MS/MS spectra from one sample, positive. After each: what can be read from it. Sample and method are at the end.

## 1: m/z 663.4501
major (above 30% of base peak):
495.2665 [C30H40O4P+], 551.3282 [C34H48O4P+], 607.3909 [C38H56O4P+ loss of C4H8]
moderate (5-30%):
439.2032 [C26H32O4P+], 496.2664, 552.3322, 57.0695, 159.1163, 440.2114, 663.4468 [precursor], 93.0687
Interpretation: Tentative: Tris(2,4-di-tert-butylphenyl)phosphate (C42H63O4P, [M+H]+), CC(C)(C)c1cc(C(C)(C)C)ccc1OP(=O)(Oc1ccc(C(C)(C)C)cc1C(C)(C)C)Oc1ccc(C(C)(C)C)cc1C(C)(C)C, or a close isomer. Belongs to Organic acids and derivatives > Organic phosphoric acids and derivatives. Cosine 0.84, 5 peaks. Retention time: 17.0 min.

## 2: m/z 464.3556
major (above 30% of base peak):
171.1373 [C10H19O2+ from *CCOC(=O)C(CC)CCCC], 57.0699 [C4H9+ from *CCCC]
moderate (5-30%):
73.0277 [C3H5O2+]
minor (below 5%):
59.0479
Interpretation: [M+NH4]+ of C24H46O7: Tetraethylene glycol di(2-ethylhexanoate), CCCCC(CC)C(=O)OCCOCCOCCOCCOC(=O)C(CC)CCCC. Likely class: Fatty Acyls. (p = 0.91). Retention time: 17.0 min.
Possible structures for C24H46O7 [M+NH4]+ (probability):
Tetraethylene glycol di(2-ethylhexanoate), CCCCC(CC)C(=O)OCCOCCOCCOCCOC(=O)C(CC)CCCC 0.91
none of these 0.09

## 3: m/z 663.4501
major (above 30% of base peak):
495.2647 [C30H40O4P+], 551.3271 [C34H48O4P+]
moderate (5-30%):
607.3887 [C38H56O4P+ loss of C4H8], 439.2031 [C26H32O4P+], 496.2659, 552.3267, 57.0706, 383.1371, 663.4415, 608.3909
minor (below 5%):
113.0944, 81.0705
Interpretation: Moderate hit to Tris(2,4-di-tert-butylphenyl)phosphate, CC(C)(C)c1ccc(OP(=O)(Oc2ccc(C(C)(C)C)cc2C(C)(C)C)Oc2ccc(C(C)(C)C)cc2C(C)(C)C)c(C(C)(C)C)c1; C42H63O4P as [M+H]+. The formula is firmer than the structure. (Organic acids and derivatives > Organic phosphoric acids and derivatives). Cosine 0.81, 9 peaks. Retention time: 17.0 min.

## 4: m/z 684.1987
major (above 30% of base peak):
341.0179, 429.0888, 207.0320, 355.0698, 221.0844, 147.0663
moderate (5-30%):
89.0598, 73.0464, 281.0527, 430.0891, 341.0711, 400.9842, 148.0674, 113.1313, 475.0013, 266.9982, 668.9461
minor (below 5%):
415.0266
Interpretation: No confident match or formula. Retention time: 17.0 min.

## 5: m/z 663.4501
major (above 30% of base peak):
495.2660 [C30H40O4P+], 551.3293 [C34H48O4P+]
moderate (5-30%):
607.3911 [C38H56O4P+ loss of C4H8], 552.3318, 496.2682, 165.0892, 439.1970, 608.3914
minor (below 5%):
383.1352
Interpretation: C42H63O4P, seen as [M+H]+. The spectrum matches Tris(2,4-di-tert-butylphenyl)phosphate, CC(C)(C)c1ccc(OP(=O)(Oc2ccc(C(C)(C)C)cc2C(C)(C)C)Oc2ccc(C(C)(C)C)cc2C(C)(C)C)c(C(C)(C)C)c1 (MSI level 2). A positional isomer or stereoisomer could give the same spectrum. Belongs to Organic acids and derivatives > Organic phosphoric acids and derivatives. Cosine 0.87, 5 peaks. Retention time: 17.0 min.

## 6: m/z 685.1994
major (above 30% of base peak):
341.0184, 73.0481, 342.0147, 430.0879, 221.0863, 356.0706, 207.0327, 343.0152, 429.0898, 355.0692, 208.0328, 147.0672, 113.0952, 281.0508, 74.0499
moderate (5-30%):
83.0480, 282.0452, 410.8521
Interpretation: Unassigned. Retention time: 17.1 min.

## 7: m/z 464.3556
major (above 30% of base peak):
171.1375 [C10H19O2+ from *CCOC(=O)C(CC)CCCC], 57.0697 [C4H9+ from *CCCC]
moderate (5-30%):
73.0292 [C3H5O2+], 145.1024
minor (below 5%):
57.0320
Interpretation: [M+NH4]+ of C24H46O7: Tetraethylene glycol di(2-ethylhexanoate), CCCCC(CC)C(=O)OCCOCCOCCOCCOC(=O)C(CC)CCCC. Likely class: Fatty Acyls. (p = 0.91). Retention time: 17.1 min.
Possible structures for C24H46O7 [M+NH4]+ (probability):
Tetraethylene glycol di(2-ethylhexanoate), CCCCC(CC)C(=O)OCCOCCOCCOCCOC(=O)C(CC)CCCC 0.91
none of these 0.09

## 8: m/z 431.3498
major (above 30% of base peak):
167.0707 [C9H11O3+], 57.0697 [C4H9+]
moderate (5-30%):
151.0759 [C9H11O2+], 83.0850 [C6H11+], 85.1010 [C6H13+], 71.0853 [C5H11+], 207.1012 [C12H15O3+], 189.0917 [C12H13O2+], 109.1015 [C8H13+], 165.0547 [C9H9O3+], 95.0859 [C7H11+], 221.1177 [C13H17O3+], 191.1049, 125.0589 [C7H9O2+], 165.0894, 137.0601 [C8H9O2+], 139.0389 [C7H7O3+], 69.0698 [C5H9+]
Interpretation: Ion formula C28H47O3+; adduct and structure open. (p = 0.99). Retention time: 17.2 min.

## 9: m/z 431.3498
major (above 30% of base peak):
167.0706 [C9H11O3+], 151.0759 [C9H11O2+], 71.0860 [C5H11+], 57.0703 [C4H9+], 55.0549 [C4H7+], 165.0895, 278.1652, 158.1080, 175.0773, 67.0518
moderate (5-30%):
165.0532, 221.7851, 137.0583, 99.0822, 179.1771, 97.0997, 192.0736, 218.1101
Interpretation: Ion formula C28H47O3+; adduct and structure open. (p = 0.95). Retention time: 17.3 min.

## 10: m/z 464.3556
major (above 30% of base peak):
171.1378 [C10H19O2+ from *CCOC(=O)C(CC)CCCC], 57.0696 [C4H9+ from *CCCC]
moderate (5-30%):
73.0280 [C3H5O2+], 99.1152
minor (below 5%):
171.1106
Interpretation: [M+NH4]+ of C24H46O7: Tetraethylene glycol di(2-ethylhexanoate), CCCCC(CC)C(=O)OCCOCCOCCOCCOC(=O)C(CC)CCCC. Likely class: Fatty Acyls. (p = 0.91). Retention time: 17.3 min.
Possible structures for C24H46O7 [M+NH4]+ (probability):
Tetraethylene glycol di(2-ethylhexanoate), CCCCC(CC)C(=O)OCCOCCOCCOCCOC(=O)C(CC)CCCC 0.91
none of these 0.09

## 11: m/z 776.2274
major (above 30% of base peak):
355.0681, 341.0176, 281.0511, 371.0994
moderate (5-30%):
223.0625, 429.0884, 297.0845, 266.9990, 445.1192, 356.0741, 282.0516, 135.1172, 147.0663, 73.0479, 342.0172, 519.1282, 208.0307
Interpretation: No confident match or formula. Retention time: 17.5 min.

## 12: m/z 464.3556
major (above 30% of base peak):
171.1380 [C10H19O2+ from *CCOC(=O)C(CC)CCCC], 57.0696 [C4H9+ from *CCCC]
moderate (5-30%):
73.0293 [C3H5O2+], 45.0341 [C2H5O+]
minor (below 5%):
106.0641, 99.1145
Interpretation: [M+NH4]+ of C24H46O7: Tetraethylene glycol di(2-ethylhexanoate), CCCCC(CC)C(=O)OCCOCCOCCOCCOC(=O)C(CC)CCCC. Likely class: Fatty Acyls. (p = 0.90). Retention time: 17.5 min.
Possible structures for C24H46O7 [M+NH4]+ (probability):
Tetraethylene glycol di(2-ethylhexanoate), CCCCC(CC)C(=O)OCCOCCOCCOCCOC(=O)C(CC)CCCC 0.90
none of these 0.10

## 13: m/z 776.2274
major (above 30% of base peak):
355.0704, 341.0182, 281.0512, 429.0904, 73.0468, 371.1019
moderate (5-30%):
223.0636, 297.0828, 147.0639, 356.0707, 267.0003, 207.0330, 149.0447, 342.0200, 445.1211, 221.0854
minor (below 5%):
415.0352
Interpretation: Unknown. Retention time: 17.5 min.

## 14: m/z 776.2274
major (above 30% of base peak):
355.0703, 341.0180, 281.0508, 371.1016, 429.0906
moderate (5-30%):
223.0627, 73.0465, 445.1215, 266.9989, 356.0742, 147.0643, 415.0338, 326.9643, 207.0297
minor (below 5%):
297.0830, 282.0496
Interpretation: No confident match or formula. Retention time: 17.6 min.

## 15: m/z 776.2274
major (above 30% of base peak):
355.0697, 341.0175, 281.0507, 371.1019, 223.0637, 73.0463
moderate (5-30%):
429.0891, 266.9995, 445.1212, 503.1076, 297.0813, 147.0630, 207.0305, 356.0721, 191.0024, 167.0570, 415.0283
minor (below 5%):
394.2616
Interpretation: No confident match or formula. Retention time: 17.6 min.

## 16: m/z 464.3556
major (above 30% of base peak):
171.1387 [C10H19O2+ from *CCOC(=O)C(CC)CCCC], 57.0699 [C4H9+ from *CCCC]
moderate (5-30%):
73.0295, 101.0589 [C5H9O2+], 71.0838, 119.0862 [C9H11+]
Interpretation: [M+NH4]+ of C24H46O7: Tetraethylene glycol di(2-ethylhexanoate), CCCCC(CC)C(=O)OCCOCCOCCOCCOC(=O)C(CC)CCCC. Likely class: Fatty Acyls. (p = 0.90). Retention time: 17.6 min.
Possible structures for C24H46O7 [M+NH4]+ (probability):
Tetraethylene glycol di(2-ethylhexanoate), CCCCC(CC)C(=O)OCCOCCOCCOCCOC(=O)C(CC)CCCC 0.90
none of these 0.10

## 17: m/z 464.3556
major (above 30% of base peak):
171.1372 [C10H19O2+ from *CCOC(=O)C(CC)CCCC], 57.0697 [C4H9+ from *CCCC]
moderate (5-30%):
73.0277 [C3H5O2+]
minor (below 5%):
222.1918
Interpretation: [M+NH4]+ of C24H46O7: Tetraethylene glycol di(2-ethylhexanoate), CCCCC(CC)C(=O)OCCOCCOCCOCCOC(=O)C(CC)CCCC. Likely class: Fatty Acyls. (p = 0.91). Retention time: 17.6 min.
Possible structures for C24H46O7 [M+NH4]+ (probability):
Tetraethylene glycol di(2-ethylhexanoate), CCCCC(CC)C(=O)OCCOCCOCCOCCOC(=O)C(CC)CCCC 0.91
none of these 0.09

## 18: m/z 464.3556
major (above 30% of base peak):
171.1375 [C10H19O2+ from *CCOC(=O)C(CC)CCCC], 57.0701 [C4H9+ from *CCCC]
moderate (5-30%):
73.0278 [C3H5O2+]
Interpretation: [M+NH4]+ of C24H46O7: Tetraethylene glycol di(2-ethylhexanoate), CCCCC(CC)C(=O)OCCOCCOCCOCCOC(=O)C(CC)CCCC. Likely class: Fatty Acyls. (p = 0.91). Retention time: 17.9 min.
Possible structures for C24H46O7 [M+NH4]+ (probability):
Tetraethylene glycol di(2-ethylhexanoate), CCCCC(CC)C(=O)OCCOCCOCCOCCOC(=O)C(CC)CCCC 0.91
none of these 0.09

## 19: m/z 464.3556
major (above 30% of base peak):
171.1377 [C10H19O2+ from *CCOC(=O)C(CC)CCCC]
moderate (5-30%):
57.0702 [C4H9+ from *CCCC], 73.0277 [C3H5O2+]
Interpretation: [M+NH4]+ of C24H46O7: Tetraethylene glycol di(2-ethylhexanoate), CCCCC(CC)C(=O)OCCOCCOCCOCCOC(=O)C(CC)CCCC. Likely class: Fatty Acyls. (p = 0.91). Retention time: 17.9 min.
Possible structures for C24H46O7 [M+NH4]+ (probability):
Tetraethylene glycol di(2-ethylhexanoate), CCCCC(CC)C(=O)OCCOCCOCCOCCOC(=O)C(CC)CCCC 0.91
none of these 0.09

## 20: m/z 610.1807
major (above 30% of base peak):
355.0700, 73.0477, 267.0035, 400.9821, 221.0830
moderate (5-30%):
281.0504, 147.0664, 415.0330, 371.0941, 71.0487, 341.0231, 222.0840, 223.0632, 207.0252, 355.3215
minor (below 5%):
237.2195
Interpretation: Unknown. Retention time: 18.0 min.

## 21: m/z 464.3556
major (above 30% of base peak):
171.1384 [C10H19O2+ from *CCOC(=O)C(CC)CCCC], 57.0702 [C4H9+ from *CCCC]
moderate (5-30%):
147.0636
minor (below 5%):
73.0288 [C3H5O2+]
Interpretation: [M+NH4]+ of C24H46O7: Tetraethylene glycol di(2-ethylhexanoate), CCCCC(CC)C(=O)OCCOCCOCCOCCOC(=O)C(CC)CCCC. Likely class: Fatty Acyls. (p = 0.91). Retention time: 18.0 min.
Possible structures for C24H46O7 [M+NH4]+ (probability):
Tetraethylene glycol di(2-ethylhexanoate), CCCCC(CC)C(=O)OCCOCCOCCOCCOC(=O)C(CC)CCCC 0.91
none of these 0.09

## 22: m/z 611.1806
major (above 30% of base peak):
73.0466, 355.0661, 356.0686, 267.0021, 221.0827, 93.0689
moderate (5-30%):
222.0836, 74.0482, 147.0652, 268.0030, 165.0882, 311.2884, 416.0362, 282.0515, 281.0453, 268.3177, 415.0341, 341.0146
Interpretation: Unknown. Retention time: 18.0 min.

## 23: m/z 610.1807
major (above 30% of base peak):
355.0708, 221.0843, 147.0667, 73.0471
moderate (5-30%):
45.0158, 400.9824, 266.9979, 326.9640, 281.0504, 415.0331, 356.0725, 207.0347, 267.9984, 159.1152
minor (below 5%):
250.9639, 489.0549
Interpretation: Unassigned. Retention time: 18.0 min.

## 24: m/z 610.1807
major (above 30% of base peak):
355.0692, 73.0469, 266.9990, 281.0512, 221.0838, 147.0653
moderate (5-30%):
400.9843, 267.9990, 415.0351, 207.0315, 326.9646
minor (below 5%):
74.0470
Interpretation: No annotation. Retention time: 18.0 min.

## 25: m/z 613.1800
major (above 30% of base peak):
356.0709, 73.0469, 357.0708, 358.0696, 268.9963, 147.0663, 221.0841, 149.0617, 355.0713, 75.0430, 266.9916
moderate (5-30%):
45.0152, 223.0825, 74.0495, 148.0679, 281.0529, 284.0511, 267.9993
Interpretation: Not annotated. Retention time: 18.0 min.

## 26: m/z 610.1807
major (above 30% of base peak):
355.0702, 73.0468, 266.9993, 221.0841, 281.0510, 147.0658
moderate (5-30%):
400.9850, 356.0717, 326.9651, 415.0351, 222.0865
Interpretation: Unknown. Retention time: 18.0 min.

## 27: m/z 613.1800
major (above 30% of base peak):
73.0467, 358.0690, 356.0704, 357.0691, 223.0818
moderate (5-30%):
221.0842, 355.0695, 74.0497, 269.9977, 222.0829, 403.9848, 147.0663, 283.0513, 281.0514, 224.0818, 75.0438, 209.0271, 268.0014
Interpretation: Unassigned. Retention time: 18.1 min.

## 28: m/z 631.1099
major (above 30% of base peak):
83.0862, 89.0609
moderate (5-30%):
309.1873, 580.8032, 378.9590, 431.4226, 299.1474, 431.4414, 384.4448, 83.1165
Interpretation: Unassigned. Retention time: 18.1 min.

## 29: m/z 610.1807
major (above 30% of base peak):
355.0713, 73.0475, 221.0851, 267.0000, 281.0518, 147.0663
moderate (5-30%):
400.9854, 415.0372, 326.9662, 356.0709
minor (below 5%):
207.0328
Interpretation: No confident match or formula. Retention time: 18.1 min.

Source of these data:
Sample origin: Sandwithia guyanensis
MS platform: 6520 Quadrupole Time-of-Flight LC/MS
Study design: Untargeted LC-MS/MS profiling of a Sandwithia guyanensis bark extract and its chromatographic fractions. The runs are fractions of one extract, so no group comparison is designed.
Preparation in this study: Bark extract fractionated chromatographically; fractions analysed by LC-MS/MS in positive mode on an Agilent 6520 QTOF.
Material: bark
Fraction: F14
Project: Sandwithia guyanensis extract and fractions
Keywords: Sandwithia, Euphorbiaceae
